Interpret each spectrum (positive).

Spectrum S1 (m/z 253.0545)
1. [253.0545,69%] precursor
2. [236.0284,72%] C7H7N3NaO5+ (loss of NH3)
3. [235.2064,19%]
4. [229.9503,9%]
5. [229.9295,25%]
6. [221.0284,100%] C6H6N4NaO4+ (loss of CH4O)
7. [217.1962,18%]
8. [211.9430,9%]
9. [210.0490,88%] C6H9N3NaO4+ (loss of HNCO)
10. [184.9315,13%]
11. [172.9535,31%]
12. [154.9425,12%]
13. [123.1173,12%]
14. [121.1014,12%]
15. [120.9667,22%]
16. [109.1018,23%]
17. [97.1019,16%]
18. [95.0862,51%]
19. [93.0706,13%]
20. [91.0550,15%]
21. [83.0863,17%]
22. [81.0705,47%]
23. [79.0550,11%]
24. [70.0658,8%] C4H8N+
25. [69.0706,31%] C5H9+
26. [67.0551,35%] C5H7+
27. [57.0708,22%] C4H9+
28. [55.0552,25%] C4H7+
Likely formula C7H10N4O5 ([M+Na]+, ion C7H10N4NaO5+). Another ion of the same compound would help confirm this. Estimated probability 0.90. It comes off at 25 s.

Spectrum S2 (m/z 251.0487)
1. [251.0490,85%] precursor
2. [233.0386,3%]
3. [217.0617,3%]
4. [205.0439,14%] C10H9N2OS+ (loss of CH2O2)
5. [189.0495,3%]
6. [178.0326,18%] C9H8NOS+ (loss of C2H3NO2)
7. [177.0486,3%]
8. [174.0556,6%] C10H8NO2+ (loss of CH3NOS)
9. [164.0166,13%] C8H6NOS+ (loss of C3H5NO2)
10. [147.0557,100%] C8H7N2O+
11. [146.0603,8%] C9H8NO+
12. [130.0291,5%]
13. [120.0448,47%] C7H6NO+
14. [107.0864,3%]
15. [105.0012,3%]
16. [95.0862,3%]
17. [93.0701,2%]
18. [92.0499,4%] C6H6N+
19. [88.0400,60%] C3H6NO2+
20. [86.9907,5%] C3H3OS+
21. [84.0817,2%]
22. [81.0705,4%]
23. [79.0551,2%]
24. [70.0658,3%]
25. [70.0295,2%]
26. [67.0552,3%]
27. [58.9959,10%] C2H3S+
28. [57.0707,2%]
Likely formula C11H10N2O3S ([M+H]+, ion C11H11N2O3S+). Estimated probability 0.97. It comes off at 129 s.
Chance of each structure for C11H10N2O3S [M+H]+: O=C(O)C1CSC2(N1)C(=O)Nc1ccccc12, p=0.26 | O=C(O)C1CSC2Nc3ccccc3C(=O)N21 (in silico), p=0.09 | not listed, p=0.65

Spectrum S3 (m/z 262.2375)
1. [262.2381,100%] precursor
2. [214.2175,31%] C13H28NO+ (loss of CH4O2)
3. [122.0817,6%] C4H12NO3+
4. [118.0866,3%] C5H12NO2+
5. [88.0763,19%] C4H10NO+
6. [86.0607,4%] C4H8NO+
7. [74.0608,7%] C3H8NO+
8. [71.0032,2%]
9. [58.0659,5%] C3H8N+
10. [57.0708,6%] C4H9+
11. [56.0503,9%] C3H6N+
Composition C14H32NO3+; not identified further. Estimated probability 0.98. It comes off at 156 s.

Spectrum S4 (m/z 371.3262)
1. [330.1584,2%]
2. [268.2639,100%] C17H34NO+
3. [184.0737,3%]
4. [109.1017,3%] C8H13+
5. [95.0862,6%] C7H11+
6. [86.0326,4%]
7. [85.1019,3%] C6H13+
8. [85.0291,16%]
9. [83.0863,3%] C6H11+
10. [81.0706,5%] C6H9+
11. [71.0862,7%] C5H11+
12. [69.0709,4%] C5H9+
13. [67.0551,3%] C5H7+
14. [57.0708,11%] C4H9+
Level 3: C21H43N2O3 | [M]+ | Myristamidopropyl betaine or isomer | N(CCC[N+](C)(C)CC(=O)O)C(=O)CCCCCCCCCCCCC The spectrum does not place double bonds or branches. It comes off at 169 s.

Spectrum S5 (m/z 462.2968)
1. [462.3028,65%] precursor
2. [444.2891,24%] C23H43NO5P+ (loss of H2O)
3. [419.2539,18%]
4. [337.2543,7%]
5. [308.2951,35%] C20H38NO+
6. [290.2848,18%] C20H36N+
7. [221.1110,16%]
8. [184.0738,100%] C5H15NO4P+
9. [155.0108,10%] C3H8O5P+
10. [135.1174,6%] C10H15+
11. [126.0220,7%]
12. [125.0002,23%] C2H6O4P+
13. [121.1014,7%] C9H13+
14. [109.1015,7%] C8H13+
15. [107.0858,6%] C8H11+
16. [98.9847,15%] H4O4P+
17. [95.0862,14%] C7H11+
18. [93.0707,8%] C7H9+
19. [86.0971,38%] C5H12N+
20. [84.0815,9%] C5H10N+
21. [82.0657,7%] C5H8N+
22. [81.0706,12%] C6H9+
23. [79.0550,6%] C6H7+
24. [69.0706,8%] C5H9+
25. [67.0551,18%] C5H7+
26. [60.0816,6%] C3H10N+
27. [57.0706,8%] C4H9+
28. [55.0551,8%] C4H7+
Best ion formula, uncertain: C23H45NO6P+. Another ion of the same compound would help confirm this. Estimated probability 0.82. It comes off at 176 s.

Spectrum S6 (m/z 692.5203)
1. [692.5164,3%]
2. [551.5024,9%]
3. [549.4884,2%]
4. [184.0738,100%] C5H15NO4P+
5. [125.0002,16%] C2H6O4P+
6. [104.1075,2%]
7. [98.9848,2%]
8. [95.0861,3%]
9. [86.0971,25%] C5H12N+
10. [83.0862,2%]
11. [81.0706,3%]
12. [71.0862,3%]
13. [71.0737,3%]
14. [67.0549,2%]
15. [60.0816,4%] C3H10N+
16. [57.0707,3%]
Composition C37H75NO8P+; not identified further. Estimated probability 1.00. It comes off at 227 s.

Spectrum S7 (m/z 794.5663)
1. [653.5505,68%]
2. [186.0775,4%]
3. [185.0772,7%]
4. [184.0738,100%] C5H15NO4P+
5. [145.1014,4%]
6. [131.0859,8%] C10H11+
7. [125.0003,22%] C2H6O4P+
8. [119.0859,6%] C9H11+
9. [117.0703,7%] C9H9+
10. [109.1016,6%] C8H13+
11. [107.0860,3%]
12. [105.0704,10%] C8H9+
13. [98.9850,5%] H4O4P+
14. [97.1016,3%]
15. [95.0862,15%] C7H11+
16. [93.0704,10%] C7H9+
17. [91.0549,23%] C7H7+
18. [86.0971,34%] C5H12N+
19. [85.1018,4%] C6H13+
20. [83.0862,5%] C6H11+
21. [81.0706,16%] C6H9+
22. [79.0549,12%] C6H7+
23. [71.0863,10%] C5H11+
24. [71.0737,4%]
25. [69.0707,6%] C5H9+
26. [67.0550,17%] C5H7+
27. [60.0817,7%] C3H10N+
28. [57.0708,14%] C4H9+
Composition C45H81NO8P+; not identified further. Estimated probability 1.00. It comes off at 242 s.

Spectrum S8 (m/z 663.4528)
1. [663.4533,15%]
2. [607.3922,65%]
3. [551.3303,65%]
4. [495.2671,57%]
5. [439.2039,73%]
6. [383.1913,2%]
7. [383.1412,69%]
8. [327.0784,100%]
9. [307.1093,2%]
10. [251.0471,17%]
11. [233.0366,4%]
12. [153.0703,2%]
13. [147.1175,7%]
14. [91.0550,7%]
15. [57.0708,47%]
Unassigned. It comes off at 309 s.

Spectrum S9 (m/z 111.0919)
1. [111.0922,100%] precursor
2. [106.0152,1%]
3. [100.0141,1%]
4. [97.0101,15%]
5. [96.0688,2%]
6. [96.0561,1%]
7. [94.0658,5%] C6H8N+ (loss of NH3)
8. [93.0704,1%]
9. [88.0049,25%]
10. [84.0815,3%] C5H10N+ (loss of HCN)
11. [84.0452,1%]
12. [83.0611,5%] C4H7N2+ (loss of C2H4)
13. [82.0658,1%] C5H8N+ (loss of CH3N)
14. [78.9998,2%]
15. [71.0738,1%]
16. [70.0659,26%] C4H8N+ (loss of C2H3N)
17. [70.0410,1%]
18. [70.0296,2%]
19. [69.0536,1%]
20. [69.0454,3%] C3H5N2+ (loss of C3H6)
21. [68.0503,3%] C4H6N+ (loss of C2H5N)
22. [67.0551,1%]
23. [56.0504,2%] C3H6N+ (loss of C3H5N)
24. [55.0551,1%] C4H7+ (loss of C2H4N2)
25. [55.0186,1%]
Composition C6H11N2+; not identified further. Estimated probability 1.00. It comes off at 318 s.

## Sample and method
Mass spectrometer: Q Exactive Plus
Study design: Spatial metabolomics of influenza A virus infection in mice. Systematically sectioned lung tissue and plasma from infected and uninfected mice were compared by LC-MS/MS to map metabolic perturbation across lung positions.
Run details: run type: pooled QC; method: C8 reverse phase, positive polarity, ddMS2, Q Exactive Plus
Dataset: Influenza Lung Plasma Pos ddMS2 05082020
